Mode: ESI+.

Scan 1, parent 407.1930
(110.071,3)
(120.081,13) "C8H10N+"
(129.102,3)
(143.082,3)
(147.077,5) "C5H11N2O3+"
(157.097,6) "C7H13N2O2+"
(166.086,3)
(171.077,18) "C7H11N2O3+"
(185.092,7) "C8H13N2O3+"
(223.108,3)
(233.129,19) "C13H17N2O2+ (C6H10N2O4 lost)"
(242.114,4)
(260.124,100) "C10H18N3O5+ (C9H9NO lost)"
(261.124,20) "C14H17N2O3+ (C5H10N2O3 lost)"
(318.146,4)
(323.197,13) "C17H27N2O4+ (C2N2O2 lost)"
(336.156,18) "C16H22N3O5+ (C3H5NO lost)"
(407.193,22) "C19H27N4O6+ (precursor)"
Annotation: Likely formula C19H26N4O6 ([M+H]+, ion C19H27N4O6+). Estimated probability 0.99. Observed at 98 s.

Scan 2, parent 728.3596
(129.102,12) "C6H13N2O+"
(212.103,12)
(227.114,14) "C9H15N4O3+"
(297.192,13) "C14H25N4O3+"
(325.187,15) "C15H25N4O4+"
(354.214,31)
(382.209,24)
(453.210,18) "C28H26FN4O+"
(467.262,16)
(487.252,30) "C29H32FN4O2+"
(495.256,19)
(538.299,35)
(544.273,31)
(548.283,13)
(566.294,43)
(657.321,46)
(658.325,12)
(728.359,100) "C39H47FN7O6+ (precursor)"
Annotation: Formula C39H46FN7O6 ([M+H]+), rings plus double bonds: 20. No structure assigned. Observed at 97 s.

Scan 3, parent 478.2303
(101.071,8) "C4H9N2O+"
(110.071,11) "C5H8N3+"
(120.081,25) "C8H10N+"
(129.066,11) "C5H9N2O2+"
(129.102,21) "C6H13N2O+"
(136.076,11) "C8H10NO+"
(143.082,7) "C6H11N2O2+"
(156.077,7) "C6H10N3O2+"
(171.077,36) "C7H11N2O3+"
(229.155,29) "C11H21N2O3+"
(233.129,33) "C13H17N2O2+"
(242.114,54) "C10H16N3O4+"
(261.124,31) "C14H17N2O3+"
(318.145,22) "C16H20N3O4+ (C6H12N2O3 lost)"
(331.162,100) "C13H23N4O6+ (C9H9NO lost)"
(361.187,29) "C18H25N4O4+ (C4H7NO3 lost)"
(389.183,18) "C19H25N4O5+ (C3H7NO2 lost)"
(478.229,32) "C22H32N5O7+ (precursor)"
Annotation: Likely formula C22H31N5O7 ([M+H]+, ion C22H32N5O7+). Estimated probability 0.98. Observed at 97 s.

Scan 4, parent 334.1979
(101.071,4) "C4H9N2O+"
(120.066,3)
(142.086,3)
(143.118,3)
(187.072,2)
(187.144,100) "C9H19N2O2+ (C5H9NO4 lost)"
(188.148,5)
(215.139,26) "C10H19N2O3+ (C4H9NO3 lost)"
(231.098,4) "C9H15N2O5+ (C5H13NO lost)"
(233.150,3)
(255.134,3)
(316.187,15) "C14H26N3O5+ (H2O lost)"
Annotation: Likely formula C14H27N3O6 ([M+H]+, ion C14H28N3O6+). Estimated probability 0.96. Observed at 96 s.
Ranked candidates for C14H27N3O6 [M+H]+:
Thr-Leu-Thr, CC(C)CC(NC(=O)C(N)C(C)O)C(=O)NC(C(=O)O)C(C)O 0.19
Thr-Ile-Thr, CCC(C)C(NC(=O)C(N)C(C)O)C(=O)NC(C(=O)O)C(C)O 0.11
other 0.70

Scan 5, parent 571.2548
(127.087,100) "C6H11N2O+"
(148.061,10) "C5H10NO4+"
(155.082,86) "C7H11N2O2+"
(156.085,9)
(171.077,18) "C7H11N2O3+"
(189.087,13) "C7H13N2O4+"
(247.111,99)
(250.119,17) "C12H16N3O3+"
(268.129,24) "C12H18N3O4+"
(286.140,24) "C12H20N3O5+"
(287.143,19)
(325.152,27) "C14H21N4O5+"
(417.181,59) "C17H29N4O6S+ (C7H10N2O2 lost)"
(422.204,9) "C19H28N5O6+ (C5H11NO2S lost)"
(457.212,15) "C20H33N4O6S+ (C4H6N2O2 lost)"
(514.234,25) "C22H36N5O7S+ (C2H3NO lost)"
(553.244,11) "C24H37N6O7S+ (H2O lost)"
(571.255,38) "C24H39N6O8S+ (precursor)"
Annotation: Likely formula C24H38N6O8S ([M+H]+, ion C24H39N6O8S+). Likely class: Polypeptides. Estimated probability 0.98. Observed at 84 s.
Ranked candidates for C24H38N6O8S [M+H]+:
CSCCC(NC(=O)C1CCCN1C(=O)CNC(=O)C1CC(O)CN1C(=O)C1CCCN1C(=O)CN)C(=O)O (in silico) 0.12
other 0.88

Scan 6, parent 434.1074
(178.073,28) "C7H8N5O+"
(206.068,10) "C8H8N5O2+"
(238.094,100) "C9H12N5O3+ (C5H9O6P lost)"
(239.098,5)
Annotation: Likely formula C14H20N5O9P ([M+H]+, ion C14H21N5O9P+). Estimated probability 0.96. Observed at 70 s.
Ranked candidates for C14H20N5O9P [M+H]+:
COC(=O)C(C)Nc1nc2c(ncn2C2CC(O)C(COP(=O)(O)O)O2)c(=O)[nH]1 (in silico) 0.20
other 0.80

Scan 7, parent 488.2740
(110.071,6) "C5H8N3+"
(114.055,14) "C5H8NO2+"
(129.102,26) "C6H13N2O+"
(131.082,33) "C5H11N2O2+"
(157.097,13) "C7H13N2O2+"
(171.077,41) "C7H11N2O3+"
(199.144,19) "C10H19N2O2+"
(205.118,9) "C8H17N2O4+"
(227.139,29) "C11H19N2O3+"
(242.150,18) "C11H20N3O3+"
(270.145,75) "C12H20N3O4+"
(284.161,27) "C13H22N3O4+"
(355.234,62)
(356.238,8)
(375.188,100) "C15H27N4O7+ (C6H11NO lost)"
(376.191,10)
(383.229,33) "C18H31N4O5+ (C3H7NO3 lost)"
(488.272,47) "C21H38N5O8+ (precursor)"
Annotation: Likely formula C21H37N5O8 ([M+H]+, ion C21H38N5O8+). Likely class: Polypeptides. Estimated probability 0.96. Observed at 102 s.

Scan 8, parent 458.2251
(184.108,30) "C8H14N3O2+"
(185.092,19) "C8H13N2O3+"
(189.087,27) "C7H13N2O4+"
(195.077,47) "C9H11N2O3+"
(197.129,21) "C10H17N2O2+"
(212.103,67) "C9H14N3O3+"
(213.087,65) "C9H13N2O4+"
(229.155,51) "C11H21N2O3+"
(247.129,32) "C10H19N2O5+"
(292.093,47)
(309.120,18) "C13H17N4O5+ (C6H15NO3 lost)"
(310.104,51) "C13H16N3O6+ (C6H16N2O2 lost)"
(328.114,100) "C13H18N3O7+ (C6H14N2O lost)"
(336.156,34) "C16H22N3O5+ (C3H10N2O3 lost)"
(344.182,84) "C15H26N3O6+ (C4H6N2O2 lost)"
(424.172,62)
(440.215,19) "C19H30N5O7+ (H2O lost)"
(458.225,33) "C19H32N5O8+ (precursor)"
Annotation: Likely formula C19H31N5O8 ([M+H]+, ion C19H32N5O8+). Estimated probability 0.98. Observed at 105 s.

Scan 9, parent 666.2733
(171.113,18) "C8H15N2O2+"
(181.097,8) "C9H13N2O2+"
(199.108,62) "C9H15N2O3+"
(200.111,5)
(265.119,6) "C13H17N2O4+"
(269.088,5)
(283.129,18) "C13H19N2O5+"
(287.099,27) "C10H15N4O6+"
(293.114,8)
(362.172,21)
(367.126,13) "C15H19N4O7+"
(371.156,6)
(380.182,100)
(381.185,9)
(450.162,8)
(468.173,28) "C19H26N5O9+ (C9H14N2O3 lost)"
(485.200,8) "C19H29N6O9+ (C9H11NO3 lost)"
(534.220,7) "C24H32N5O9+ (C4H8N2O3 lost)"
Annotation: Likely formula C28H39N7O12 ([M+H]+, ion C28H40N7O12+). Likely class: Polypeptides. Estimated probability 0.98. Observed at 85 s.

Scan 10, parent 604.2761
(129.102,7) "C6H13N2O+"
(131.082,5) "C5H11N2O2+"
(152.035,4)
(169.061,5) "C7H9N2O3+"
(171.077,43) "C7H11N2O3+"
(186.088,9) "C7H12N3O3+"
(188.103,6) "C7H14N3O3+"
(242.150,18) "C11H20N3O3+"
(249.127,13)
(270.145,73) "C12H20N3O4+"
(271.148,5)
(353.183,4) "C16H25N4O5+"
(381.177,4) "C17H25N4O6+"
(410.204,4)
(419.196,100) "C17H31N4O6S+ (C7H11N3O3 lost)"
(420.199,12)
(438.198,3)
(455.224,7)
Annotation: Likely formula C24H41N7O9S ([M+H]+, ion C24H42N7O9S+). Likely class: Carboxylic acids and derivatives. Estimated probability 0.95. Observed at 84 s.
Ranked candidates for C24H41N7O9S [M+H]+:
CSCCC(NC(=O)C(NC(=O)CNC(=O)C1CC(O)CN1C(=O)C(CCC(N)=O)NC(=O)CN)C(C)C)C(=O)O (in silico) 0.19
other 0.81

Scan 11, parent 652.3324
(116.071,10) "C5H10NO2+"
(169.134,7) "C9H17N2O+"
(171.077,10) "C7H11N2O3+"
(197.129,11) "C10H17N2O2+"
(211.144,9) "C11H19N2O2+"
(213.124,100) "C10H17N2O3+"
(235.108,10) "C12H15N2O3+"
(244.093,10) "C9H14N3O5+"
(293.114,7) "C14H17N2O5+"
(310.140,7) "C14H20N3O5+"
(326.208,11) "C16H28N3O4+"
(327.166,12)
(341.146,27) "C14H21N4O6+"
(412.219,8)
(423.188,19) "C19H27N4O7+"
(440.215,51) "C19H30N5O7+"
(553.262,8) "C24H37N6O9+ (C5H9NO lost)"
(652.332,19) "C29H46N7O10+ (precursor)"
Annotation: Likely formula C29H45N7O10 ([M+H]+, ion C29H46N7O10+). Estimated probability 0.90. Observed at 99 s.

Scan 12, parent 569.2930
(114.055,8) "C5H8NO2+"
(127.087,41) "C6H11N2O+"
(131.082,11) "C5H11N2O2+"
(155.082,55) "C7H11N2O2+"
(171.077,19) "C7H11N2O3+"
(189.087,33) "C7H13N2O4+"
(199.144,11) "C10H19N2O2+"
(227.139,13) "C11H19N2O3+"
(245.113,10) "C10H17N2O5+"
(268.129,20) "C12H18N3O4+"
(286.140,100) "C12H20N3O5+"
(343.162,33) "C14H23N4O6+"
(353.219,9) "C17H29N4O4+"
(381.214,8)
(456.210,64) "C19H30N5O8+ (C6H11NO lost)"
(457.213,11)
(466.194,12) "C20H28N5O8+ (C5H13NO lost)"
(569.294,74) "C25H41N6O9+ (precursor)"
Annotation: Likely formula C25H40N6O9 ([M+H]+, ion C25H41N6O9+). Estimated probability 0.97. Observed at 64 s.

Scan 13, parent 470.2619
(127.087,17) "C6H11N2O+"
(129.102,6) "C6H13N2O+"
(155.082,34) "C7H11N2O2+"
(171.077,10) "C7H11N2O3+"
(187.108,86) "C8H15N2O3+"
(199.144,14) "C10H19N2O2+"
(226.119,5) "C10H16N3O3+"
(227.139,24) "C11H19N2O3+"
(244.130,43) "C10H18N3O4+"
(268.129,5) "C12H18N3O4+"
(284.161,6) "C13H22N3O4+ (C8H14N2O3 lost)"
(339.167,5) "C15H23N4O5+ (C6H13NO2 lost)"
(357.177,100) "C15H25N4O6+ (C6H11NO lost)"
(358.180,11)
(367.162,9) "C16H23N4O6+ (C5H13NO lost)"
(367.198,6) "C17H27N4O5+ (C4H9NO2 lost)"
(371.241,5)
(470.261,58) "C21H36N5O7+ (precursor)"
Annotation: Likely formula C21H35N5O7 ([M+H]+, ion C21H36N5O7+). Estimated probability 0.94. Observed at 89 s.

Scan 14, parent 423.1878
(116.071,6) "C5H10NO2+"
(120.081,4) "C8H10N+"
(166.087,10) "C9H12NO2+"
(171.077,15) "C7H11N2O3+"
(173.092,28) "C7H13N2O3+"
(177.102,6) "C10H13N2O+"
(182.081,4) "C9H12NO3+"
(183.149,7) "C10H19N2O+"
(201.087,26) "C8H13N2O4+"
(211.144,6) "C11H19N2O2+"
(213.124,100) "C10H17N2O3+"
(214.127,4)
(223.108,14) "C11H15N2O3+"
(240.098,7) "C10H14N3O4+ (C9H13NO3 lost)"
(258.109,12) "C10H16N3O5+ (C9H11NO2 lost)"
(336.156,40) "C16H22N3O5+ (C3H5NO2 lost)"
(337.159,4)
(423.188,14) "C19H27N4O7+ (precursor)"
Annotation: Likely formula C19H26N4O7 ([M+H]+, ion C19H27N4O7+). Estimated probability 0.99. Observed at 94 s.

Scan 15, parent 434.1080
(178.073,28) "C7H8N5O+"
(206.067,10) "C8H8N5O2+"
(238.094,100) "C9H12N5O3+ (C5H9O6P lost)"
(239.098,5)
Annotation: Likely formula C14H20N5O9P ([M+H]+, ion C14H21N5O9P+). Estimated probability 0.96. Observed at 95 s.
Ranked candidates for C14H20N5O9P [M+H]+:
COC(=O)C(C)Nc1nc2c(ncn2C2CC(O)C(COP(=O)(O)O)O2)c(=O)[nH]1 (in silico) 0.20
other 0.80

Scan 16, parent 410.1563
(102.055,14) "C4H8NO2+"
(110.072,5) "C5H8N3+"
(120.081,29) "C8H10N+"
(129.102,9) "C6H13N2O+"
(130.050,15) "C5H8NO3+"
(133.061,5) "C4H9N2O3+"
(166.087,36) "C9H12NO2+"
(172.061,10) "C7H10NO4+"
(182.045,20) "C8H8NO4+"
(199.072,18) "C8H11N2O4+"
(213.124,7) "C10H17N2O3+ (C8H7NO5 lost)"
(217.082,100) "C8H13N2O5+ (C10H11NO3 lost)"
(228.051,10) "C9H10NO6+ (C9H14N2O2 lost)"
(245.077,44) "C9H13N2O6+ (C9H11NO2 lost)"
(277.119,8) "C14H17N2O4+ (C4H7NO4 lost)"
(327.064,8)
(328.130,6) "C17H18N3O4+ (CH6O4 lost)"
(345.075,13)
Annotation: Likely formula C18H23N3O8 ([M+H]+, ion C18H24N3O8+). Estimated probability 0.99. Observed at 107 s.
Ranked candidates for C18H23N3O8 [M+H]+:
Asp-Glu-Phe, NC(CC(=O)O)C(=O)NC(CCC(=O)O)C(=O)NC(Cc1ccccc1)C(=O)O 0.46
other 0.54

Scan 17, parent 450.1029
(178.073,27) "C7H8N5O+"
(206.068,10) "C8H8N5O2+"
(238.094,100) "C9H12N5O3+"
(239.098,6)
Annotation: Ion formula C14H21N5O10P+; adduct and structure open. Estimated probability 0.94. Observed at 76 s.

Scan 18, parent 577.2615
(114.055,6) "C5H8NO2+"
(120.081,8) "C8H10N+"
(129.102,8) "C6H13N2O+"
(131.082,12) "C5H11N2O2+"
(157.097,7) "C7H13N2O2+"
(171.077,15) "C7H11N2O3+"
(185.092,17) "C8H13N2O3+"
(189.087,69) "C7H13N2O4+"
(242.114,36) "C10H16N3O4+"
(290.150,12) "C15H20N3O3+"
(318.145,39) "C16H20N3O4+"
(319.149,5)
(361.187,100)
(362.191,12)
(389.182,50)
(390.185,7)
(506.225,5) "C23H32N5O8+ (C3H5NO lost)"
(577.264,17) "C26H37N6O9+ (precursor)"
Annotation: Likely formula C26H36N6O9 ([M+H]+, ion C26H37N6O9+). Estimated probability 0.96. Observed at 99 s.

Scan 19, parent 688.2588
(131.082,9) "C5H11N2O2+"
(458.204,26)
(527.224,14)
(543.220,34)
(571.215,17) "C27H32FN6O5S+ (C4H7NO3 lost)"
(586.263,27)
(599.210,50)
(600.214,11)
(614.257,32) "C29H37FN7O5S+ (C2H2O3 lost)"
(615.260,6)
(617.221,100)
(618.224,22)
(626.258,7) "C30H37FN7O5S+ (CH2O3 lost)"
(642.252,68) "C30H37FN7O6S+ (CH2O2 lost)"
(643.256,17)
(660.263,14) "C30H39FN7O7S+ (CO lost)"
(670.246,12) "C31H37FN7O7S+ (H2O lost)"
(688.259,16) "C31H39FN7O8S+ (precursor)"
Annotation: Precursor ion composition C31H39FN7O8S+; no structure assigned. Observed at 68 s.

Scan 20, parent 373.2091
(129.103,7) "C6H13N2O+"
(130.050,7) "C5H8NO3+"
(132.102,5) "C6H14NO2+"
(143.082,5) "C6H11N2O2+"
(143.118,7) "C7H15N2O+"
(147.077,7) "C5H11N2O3+"
(157.097,27) "C7H13N2O2+"
(171.077,16) "C7H11N2O3+"
(185.092,37) "C8H13N2O3+ (C8H16N2O3 lost)"
(189.124,14) "C8H17N2O3+ (C8H12N2O3 lost)"
(197.129,6) "C10H17N2O2+ (C6H12N2O4 lost)"
(199.087,6) "C12H11N2O+ (C4H18N2O5 lost)"
(242.114,10) "C10H16N3O4+ (C6H13NO2 lost)"
(260.125,5) "C10H18N3O5+ (C6H11NO lost)"
(302.171,100) "C13H24N3O5+ (C3H5NO lost)"
(303.175,6)
(312.156,5) "C14H22N3O5+ (C2H7NO lost)"
(373.208,25) "C16H29N4O6+ (precursor)"
Annotation: Likely formula C16H28N4O6 ([M+H]+, ion C16H29N4O6+). Estimated probability 0.99. Observed at 77 s.

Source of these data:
Organism or sample type: Pseudomonas sp. GM24
Instrument: Q Exactive
Preparation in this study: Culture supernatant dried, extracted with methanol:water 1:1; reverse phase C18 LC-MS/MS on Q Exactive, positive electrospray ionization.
Sample: medium: R2A; method: C18 reverse phase, positive mode, Q Exactive; material: culture supernatant; extract: methanol-water (1:1); strain: Pseudomonas sp. GM24
Title: Populus trees 153 microbial isolates
